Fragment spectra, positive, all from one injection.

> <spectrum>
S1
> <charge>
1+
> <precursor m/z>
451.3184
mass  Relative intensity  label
451.3154  100
433.3094  8  C30H41O2+ (H2O lost)
406.3174  7
405.3150  17  C29H41O+ (CH2O2 lost)
322.2715  12
213.1635  8
205.1586  11
201.1636  15  C15H21+
199.1479  11  C15H19+
187.1480  20  C14H19+
175.1481  9  C13H19+
173.1324  11  C13H17+
170.0423  7
161.1324  7  C12H17+
159.1167  11
147.1167  8
145.1011  14
135.1168  8
133.1012  12
125.0977  9
121.1013  12
119.0857  15  C9H11+
109.1014  10  C8H13+
107.0858  16  C8H11+
105.0702  11  C8H9+
95.0859  12  C7H11+
93.0703  10  C7H9+
81.0705  9  C6H9+
Call: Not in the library, but it fragments like 3-Hydroxy-11-ursen-28,13-olide (CC1CCC23CCC4(C)C5(C)CCC6C(C)(C)C(O)CCC6(C)C5C=CC4(OC2=O)C3C1C) offset by -4.0313 = -H4. 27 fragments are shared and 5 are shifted. Ion C30H43O3+, neutral C30H42O3. Treat the relationship as a lead only. RT = 237 s

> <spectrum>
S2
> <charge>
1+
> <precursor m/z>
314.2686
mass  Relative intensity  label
314.2687  10  C18H36NO3+ precursor
159.1208  10
158.1174  100  C8H16NO2+
141.1104  3
140.1069  30  C8H14NO+
97.1015  7  C7H13+
95.0859  13  C7H11+
81.0704  4
Call: The ion is C18H36NO3+. Estimated probability 1.00. RT = 243 s

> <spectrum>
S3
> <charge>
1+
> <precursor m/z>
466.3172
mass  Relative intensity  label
431.2984  6
430.2949  17  C26H40NO4+ (2 H2O lost)
413.2874  36
412.2842  100  C26H38NO3+ (3 H2O lost)
388.2940  5
338.2555  21
337.2520  61  C24H33O+
320.2451  11
319.2417  33  C24H31+
227.1786  10  C17H23+
227.1430  19  C16H19O+
225.1636  6  C17H21+
213.1635  15  C16H21+
211.1483  7  C16H19+
209.1323  26  C16H17+
199.1481  10  C15H19+
185.1323  6  C14H17+
159.1167  9
158.0811  16  C7H12NO3+
147.1167  7
145.1012  7
133.1012  6
121.1013  6
119.0857  6  C9H11+
107.0858  9  C8H11+
95.0860  7  C7H11+
81.0704  6  C6H9+
76.0399  19  C2H6NO2+
Call: Neutral formula C26H43NO6 ([M+H]+); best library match glycocholic acid, SMILES CC(CCC(=O)NCC(=O)O)C1CCC2C3C(O)CC4CC(O)CCC4(C)C3CC(O)C12C. No standard was run, so an isomer is possible. RT = 231 s

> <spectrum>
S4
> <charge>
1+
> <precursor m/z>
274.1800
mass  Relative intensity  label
274.1825  4  C17H24NO2+ precursor
258.1602  4
257.1564  22
257.0596  5
197.1531  5  C12H21O2+ (C5H3N lost)
180.1462  6
179.1429  44  C12H19O+ (C5H5NO lost)
162.1357  8
161.1324  56  C12H17+
159.1169  4
147.1166  4
138.1358  13
137.1324  100  C10H17+
135.1168  17
133.1012  14
123.0805  6  C8H11O+
121.1013  10
119.0857  18  C9H11+
109.1014  7  C8H13+
107.0858  7  C8H11+
105.0702  11  C8H9+
97.1015  5  C7H13+
95.0859  44  C7H11+
93.0703  7  C7H9+
91.0546  6  C7H7+
83.0860  6  C6H11+
81.0704  37  C6H9+
79.0547  4
Call: The ion is C17H24NO2+. Estimated probability 0.98. RT = 233 s

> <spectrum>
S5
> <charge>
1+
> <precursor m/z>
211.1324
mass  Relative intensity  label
211.1358  51  C12H19O3+ precursor
194.1258  14
193.1222  78  C12H17O2+ (H2O lost)
175.1480  14
175.1116  35  C12H15O+ (2 H2O lost)
157.1010  29  C12H13+ (3 H2O lost)
149.0961  12
147.1167  25
133.1011  26
131.0856  17  C10H11+ (C2H8O3 lost)
129.0700  13  C10H9+ (C2H10O3 lost)
121.1012  17
119.0856  29  C9H11+ (C3H8O3 lost)
111.0807  24  C7H11O+
109.1014  18  C8H13+
107.0858  17  C8H11+
105.0702  23  C8H9+
97.1015  15  C7H13+
97.0652  11  C6H9O+
95.0859  36  C7H11+
95.0495  45  C6H7O+
93.0703  25  C7H9+
91.0547  32  C7H7+
83.0860  55  C6H11+
83.0496  35  C5H7O+
81.0704  43  C6H9+
81.0340  100  C5H5O+
79.0548  25  C6H7+
Call: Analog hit: Brassylic acid | O=C(O)CCCCCCCCCCCC(=O)O | [M+H-H2O]+ | delta -16.0313 | -CH4. (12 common, 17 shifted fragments) Ion formula C12H19O3+. Treat the relationship as a lead only. RT = 244 s

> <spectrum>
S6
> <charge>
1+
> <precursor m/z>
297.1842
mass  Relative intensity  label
297.1844  100  C20H25O2+ precursor
283.1645  4
282.1609  15  C19H22O2+•
253.1949  3  C19H25+ (CO2 lost)
252.1825  6
251.1792  23  C19H23+ (CH2O2 lost)
237.1615  8
236.1556  16  C18H20+•
209.1324  8  C16H17+ (C4H8O2 lost)
196.1208  3
195.1168  14  C15H15+
183.1167  4  C14H15+
181.1009  3  C14H13+
171.1166  4  C13H15+
169.1010  4  C13H13+
159.1169  3
157.1011  5  C12H13+
146.1044  6
145.1011  49
133.1011  4
131.0856  9  C10H11+
121.1013  5
119.0856  5  C9H11+
109.1014  4  C8H13+
107.0858  6  C8H11+
95.0859  7  C7H11+
93.0703  7  C7H9+
81.0704  5  C6H9+
Call: The ion is C20H25O2+. Likely class: Prenol lipids. Estimated probability 1.00. RT = 235 s

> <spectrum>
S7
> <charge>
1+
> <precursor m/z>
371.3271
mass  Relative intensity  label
371.3263  77  C21H43N2O3+ precursor
355.3027  6
354.2998  22  C21H40NO3+ (NH3 lost)
353.2471  12
337.2923  6
336.2890  20  C21H38NO2+ (H2O + NH3 lost)
294.2786  9  C19H36NO+ (C2H7NO2 lost)
283.2415  6
255.2103  13
253.1946  9
199.1479  7  C15H19+
173.1323  7  C13H17+
161.1323  12  C12H17+
159.1167  8
147.1167  7
145.1010  7
135.1168  8
133.1012  11
131.0856  6  C10H11+
121.1013  10
119.0856  7  C9H11+
109.1014  9  C8H13+
107.0858  9  C8H11+
105.0701  9  C8H9+
95.0859  12  C7H11+
93.0703  8  C7H9+
90.0554  100  C3H8NO2+
81.0704  19  C6H9+
Call: The ion is C21H43N2O3+. Likely class: Carboxylic acids and derivatives. Estimated probability 1.00. RT = 241 s

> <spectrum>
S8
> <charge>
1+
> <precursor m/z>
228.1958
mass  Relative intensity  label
228.1961  15  C13H26NO2+ precursor
212.0651  29
211.1687  11  C13H23O2+ (NH3 lost)
193.1585  35  C13H21O+ (H2O + NH3 lost)
176.1513  14
175.1479  73  C13H19+ (2 H2O + NH3 lost)
151.1479  12  C11H19+ (C2H7NO2 lost)
149.1323  9  C11H17+ (C2H9NO2 lost)
147.1167  14
144.0442  8
137.0960  10
135.1167  8
133.1011  22
123.1168  9  C9H15+
121.1011  8
119.0856  19  C9H11+
111.0807  13  C7H11O+
109.1014  68  C8H13+
107.0857  9  C8H11+
105.0701  7  C8H9+
97.1015  29  C7H13+
97.0652  9  C6H9O+
96.0891  9
95.0859  100  C7H11+
93.0702  13  C7H9+
85.0653  7  C5H9O+
83.0860  43  C6H11+
81.0704  42  C6H9+
Call: The ion is C13H26NO2+. Likely class: Fatty Acyls. Estimated probability 1.00. RT = 242 s

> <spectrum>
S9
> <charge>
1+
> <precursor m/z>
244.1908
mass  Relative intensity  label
227.1832  19
226.1800  100  C13H24NO2+ (H2O lost)
208.1693  5  C13H22NO+ (2 H2O lost)
198.2216  4
198.1851  6  C12H24NO+ (CH2O2 lost)
181.1774  4
181.1583  6  C12H21O+ (CH5NO2 lost)
180.1746  26  C12H22N+ (CH2O2 + H2O lost)
173.1325  4  C13H17+ (H9NO3 lost)
163.1480  13  C12H19+ (CH7NO3 lost)
121.1013  5
111.0807  3
107.0858  7  C8H11+
97.1016  6  C7H13+
95.0859  8  C7H11+
93.0703  4  C7H9+
83.0861  7  C6H11+
81.0704  9  C6H9+
Call: Likely formula C13H25NO3 ([M+H]+, ion C13H26NO3+). Likely class: Fatty Acyls. Estimated probability 0.96. RT = 223 s.
Chance of each structure for C13H25NO3 [M+H]+: 13-amino-13-oxotridecanoic acid, NC(=O)CCCCCCCCCCCC(=O)O (in silico) (21%) | not listed (79%)

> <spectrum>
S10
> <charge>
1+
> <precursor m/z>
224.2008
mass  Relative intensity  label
224.2007  100  C14H26NO+ precursor
207.1380  4
206.1901  11  C14H24N+ (H2O lost)
200.9723  7
194.1903  12  C13H24N+ (CH2O lost)
177.9565  5
171.1190  3
161.1326  5  C12H17+ (C2H9NO lost)
155.9747  7
147.1167  5
133.1013  4
125.0727  4
124.0870  3
123.1186  4
121.1014  4
119.0871  6
109.1027  10
108.0812  4  C7H10N+
107.0858  5  C8H11+
105.0703  7  C8H9+
95.0859  14  C7H11+
95.0497  3  C6H7O+
94.0665  4
93.0703  13  C7H9+
91.0547  6  C7H7+
83.0861  4  C6H11+
81.0704  16  C6H9+
79.0548  10  C6H7+
Call: The ion is C14H26NO+. Estimated probability 0.97. RT = 232 s

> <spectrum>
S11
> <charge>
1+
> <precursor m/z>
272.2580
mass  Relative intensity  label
272.2581  100  C16H34NO2+ precursor
238.2245  3
237.2210  12  C16H29O+ (H2O + NH3 lost)
229.0641  4
220.2139  3
219.2105  15  C16H27+ (2 H2O + NH3 lost)
181.1586  3
167.1429  3
163.1479  6
153.1272  5
149.1324  8  C11H17+
139.1117  6  C9H15O+
137.1325  3  C10H17+
135.1168  10
125.0961  4  C8H13O+
123.1169  4  C9H15+
121.1013  8
111.1183  3
111.0807  4  C7H11O+
109.1014  5  C8H13+
107.0857  4  C8H11+
97.1016  8  C7H13+
97.0652  4  C6H9O+
95.0859  7  C7H11+
93.0713  4
85.1016  5  C6H13+
83.0860  10  C6H11+
81.0704  8  C6H9+
Call: The ion is C16H34NO2+. Estimated probability 1.00. RT = 238 s

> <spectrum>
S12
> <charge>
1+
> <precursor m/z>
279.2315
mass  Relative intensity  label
261.1889  19
261.0913  10
173.1321  13
161.1323  12  C12H17+
159.1168  15
149.1345  16
149.0233  22
147.1167  15
147.0440  13
145.1011  14
137.1325  17  C10H17+
135.1168  30
133.1012  18
131.0856  10  C10H11+
125.0597  12  C7H9O2+
123.1170  30  C9H15+
121.1013  26
119.0857  16  C9H11+
111.1170  22  C8H15+
109.1015  49  C8H13+
107.0858  28  C8H11+
105.0702  14  C8H9+
97.0652  9  C6H9O+
95.0859  100  C7H11+
93.0703  26  C7H9+
83.0861  13  C6H11+
81.0704  91  C6H9+
79.0548  13  C6H7+
Call: The ion is C18H31O2+. Likely class: Fatty Acyls. May be an in-source fragment. Estimated probability 1.00. RT = 241 s

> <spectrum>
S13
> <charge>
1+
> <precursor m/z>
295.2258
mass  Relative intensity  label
278.2191  24
277.2158  100  C18H29O2+ (H2O lost)
259.2096  21
180.0807  31
165.1273  22  C11H17O+
163.1116  19  C11H15O+
161.1324  24  C12H17+
151.1117  37  C10H15O+
149.1324  24  C11H17+
147.1167  32
145.1011  24
135.1169  27
133.1012  35
125.0962  27  C8H13O+
121.1013  31
119.0857  23  C9H11+
111.0807  29  C7H11O+
109.1014  34  C8H13+
107.0858  40  C8H11+
105.0702  23  C8H9+
99.0808  39  C6H11O+
97.1016  27  C7H13+
95.0860  47  C7H11+
93.0703  46  C7H9+
91.0547  19  C7H7+
83.0861  27  C6H11+
81.0704  51  C6H9+
79.0548  22  C6H7+
Call: The ion is C18H31O3+. Estimated probability 1.00. RT = 224 s

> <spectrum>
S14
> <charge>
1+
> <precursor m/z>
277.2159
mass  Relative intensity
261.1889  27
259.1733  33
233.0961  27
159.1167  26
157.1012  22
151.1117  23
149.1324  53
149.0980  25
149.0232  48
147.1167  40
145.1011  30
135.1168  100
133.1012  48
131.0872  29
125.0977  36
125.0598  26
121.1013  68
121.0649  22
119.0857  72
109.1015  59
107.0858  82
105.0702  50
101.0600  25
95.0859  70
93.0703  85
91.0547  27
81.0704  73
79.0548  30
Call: No annotation. RT = 230 s

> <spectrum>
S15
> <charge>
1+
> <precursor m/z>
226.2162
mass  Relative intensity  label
226.2163  100  C14H28NO+ precursor
209.2121  2
208.2058  14  C14H26N+ (H2O lost)
203.0829  3
197.2092  3
196.2059  21  C13H26N+ (CH2O lost)
193.1586  3
175.1479  7
155.1428  2  C10H19O+ (C4H9N lost)
135.1168  3
133.1011  2
123.1170  2  C9H15+
121.1012  5
119.0857  3  C9H11+
111.0806  3  C7H11O+
109.1014  11  C8H13+
107.0857  4  C8H11+
97.1016  6  C7H13+
97.0651  3  C6H9O+
96.0812  2  C6H10N+
95.0859  18  C7H11+
93.0703  8  C7H9+
86.0614  3
83.0861  10  C6H11+
83.0497  3  C5H7O+
82.0656  3  C5H8N+
81.0704  12  C6H9+
79.0548  5  C6H7+
Call: The ion is C14H28NO+. Estimated probability 1.00. RT = 237 s

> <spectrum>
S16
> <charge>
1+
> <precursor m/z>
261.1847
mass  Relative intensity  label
261.1846  100  C17H25O2+ precursor
245.1594  14
243.1744  14  C17H23O+ (H2O lost)
225.1635  15  C17H21+ (2 H2O lost)
214.2162  10
201.1637  19  C15H21+ (C2H4O2 lost)
201.1273  9  C14H17O+ (C3H8O lost)
183.1196  8
173.1326  8  C13H17+ (C4H8O2 lost)
169.1012  12
161.1325  12  C12H17+
159.1167  16
149.1328  9  C11H17+
147.1168  52
145.1011  26
143.0854  9  C11H11+
135.1168  10
133.1012  18
121.1013  31
119.0858  45  C9H11+
109.1015  16  C8H13+
107.0858  23  C8H11+
105.0702  37  C8H9+
99.0445  8  C5H7O2+
95.0860  21  C7H11+
93.0703  18  C7H9+
85.0653  8  C5H9O+
81.0705  27  C6H9+
Call: The ion is C17H25O2+. Estimated probability 1.00. RT = 224 s

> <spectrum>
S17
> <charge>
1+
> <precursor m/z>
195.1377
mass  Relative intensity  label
195.1382  49  C12H19O2+ precursor
177.1273  28  C12H17O+ (H2O lost)
159.1167  36
149.1324  38  C11H17+ (CH2O2 lost)
138.0662  9
136.1202  9
135.1168  62
135.0440  18
133.1012  49
131.0856  18  C10H11+ (C2H8O2 lost)
121.1013  16
119.0857  9  C9H11+ (C3H8O2 lost)
117.0700  19  C9H9+ (C3H10O2 lost)
113.9638  11
111.0806  8  C7H11O+ (C5H8O lost)
109.1014  9  C8H13+ (C4H6O2 lost)
107.0858  36  C8H11+ (C4H8O2 lost)
105.0702  14  C8H9+ (C4H10O2 lost)
97.0652  15  C6H9O+ (C6H10O lost)
95.0859  42  C7H11+
93.0703  69  C7H9+
91.0546  33  C7H7+
89.0602  9
83.0861  16  C6H11+
83.0497  12  C5H7O+
81.0704  100  C6H9+
81.0341  13  C5H5O+
79.0548  32  C6H7+
Call: The ion is C12H19O2+. Estimated probability 1.00. RT = 225 s

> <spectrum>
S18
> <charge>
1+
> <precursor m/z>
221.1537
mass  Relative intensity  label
221.1533  95  C14H21O2+ precursor
205.0647  45
203.1430  47  C14H19O+ (H2O lost)
185.1324  42  C14H17+ (2 H2O lost)
178.1223  34
175.1480  30  C13H19+ (CH2O2 lost)
161.1323  100  C12H17+ (C2H4O2 lost)
147.1167  28
145.1012  50
135.0804  20  C9H11O+ (C5H10O lost)
133.1013  34
125.0962  29  C8H13O+ (C6H8O lost)
121.1013  48
119.0856  60  C9H11+
119.0493  40  C8H7O+
113.0964  30  C7H13O+
111.0819  23
109.1014  26  C8H13+
109.0651  31  C7H9O+
107.0858  67  C8H11+
105.0702  54  C8H9+
95.0860  43  C7H11+
95.0495  28  C6H7O+
93.0703  54  C7H9+
91.0556  40
85.1017  22  C6H13+
81.0705  49  C6H9+
79.0548  28  C6H7+
Call: The ion is C14H21O2+. Estimated probability 1.00. RT = 221 s

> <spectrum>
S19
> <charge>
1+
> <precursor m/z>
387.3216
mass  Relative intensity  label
387.3213  51  C21H43N2O4+ precursor
370.2949  7  C21H40NO4+ (NH3 lost)
370.2210  3
369.3123  4
352.2843  4  C21H38NO3+ (H2O + NH3 lost)
259.1899  8  C14H27O4+
240.1956  5  C14H26NO2+
177.1636  3
148.0603  14  C5H10NO4+
135.1168  4
130.0499  21  C5H8NO3+
121.1013  6
109.1014  3
107.0536  3
106.0502  100  C3H8NO3+
102.0553  17  C4H8NO2+
97.1015  3
95.0859  6  C7H11+
88.0398  10  C3H6NO2+
84.0449  25  C4H6NO+
83.0861  3
81.0704  5  C6H9+
Call: Tentative composition C21H43N2O4+. Likely class: Carboxylic acids and derivatives. Estimated probability 0.86. RT = 233 s

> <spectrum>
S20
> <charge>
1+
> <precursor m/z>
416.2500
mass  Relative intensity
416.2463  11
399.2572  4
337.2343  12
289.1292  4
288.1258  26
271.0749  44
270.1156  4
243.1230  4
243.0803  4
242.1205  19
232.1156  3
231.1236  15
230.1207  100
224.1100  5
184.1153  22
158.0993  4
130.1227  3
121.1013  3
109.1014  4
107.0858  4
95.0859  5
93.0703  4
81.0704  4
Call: Unassigned. RT = 245 s

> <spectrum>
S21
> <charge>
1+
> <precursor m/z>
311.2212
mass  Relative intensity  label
311.2205  21  C18H31O4+ precursor
294.2140  24
293.2107  100  C18H29O3+ (H2O lost)
275.2002  46  C18H27O2+ (2 H2O lost)
189.1123  15  C9H17O4+
177.1273  12  C12H17O+
163.1115  23  C11H15O+
159.1167  13
159.0803  25  C11H11O+
155.1065  12  C9H15O2+
151.1116  20  C10H15O+
149.0961  13  C10H13O+
139.1117  26  C9H15O+
135.1167  15
133.1012  17
131.0855  12  C10H11+
125.0961  21  C8H13O+
121.1012  17
119.0857  16  C9H11+
109.1014  30  C8H13+
107.0858  22  C8H11+
99.0808  26  C6H11O+
97.1016  19  C7H13+
95.0859  30  C7H11+
95.0496  16  C6H7O+
93.0702  23  C7H9+
83.0860  19  C6H11+
81.0704  27  C6H9+
Call: The ion is C18H31O4+. Estimated probability 1.00. RT = 241 s

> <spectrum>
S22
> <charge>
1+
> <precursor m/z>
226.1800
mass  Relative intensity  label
226.1800  100  C13H24NO2+ precursor
208.1692  7  C13H22NO+ (H2O lost)
198.1852  9
181.1778  9
181.1585  11  C12H21O+ (CH3NO lost)
180.1746  63  C12H22N+ (CH2O2 lost)
173.1326  8  C13H17+ (2 H2O + NH3 lost)
164.1516  4
163.1480  30  C12H19+ (CH5NO2 lost)
138.1276  5  C9H16N+ (C4H8O2 lost)
135.1169  5
124.1123  7  C8H14N+
123.1169  5  C9H15+
121.1013  16
114.0916  6  C6H12NO+
111.0807  8  C7H11O+
110.0971  4  C7H12N+
109.1015  8  C8H13+
107.0859  18  C8H11+
100.0761  5  C5H10NO+
97.1016  17  C7H13+
97.0653  6  C6H9O+
95.0860  21  C7H11+
93.0703  10  C7H9+
86.0970  4
83.0861  22  C6H11+
81.0705  23  C6H9+
79.0548  5  C6H7+
Call: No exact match. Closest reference: Brassylic acid, O=C(O)CCCCCCCCCCCC(=O)O ([M+H-H2O]+ 227.1642), shifted by -0.9840 (+HN -O). (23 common, 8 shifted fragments) Ion formula C13H24NO2+. Most simply O replaced by NH (such as acid to amide), position undetermined. The scaffold is a hypothesis. RT = 223 s

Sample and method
Species named by the depositors: Homo sapiens
Acquired on: Q Exactive
Preparation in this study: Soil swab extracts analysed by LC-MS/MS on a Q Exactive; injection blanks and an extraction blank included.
Sample: time: 10 days since placement; material: soil beneath corpse left hip; health: post rupture; setting: pine forest; treatment: corpse decomposition
Study: Soil from Forensics Body Decomposition Project
MassIVE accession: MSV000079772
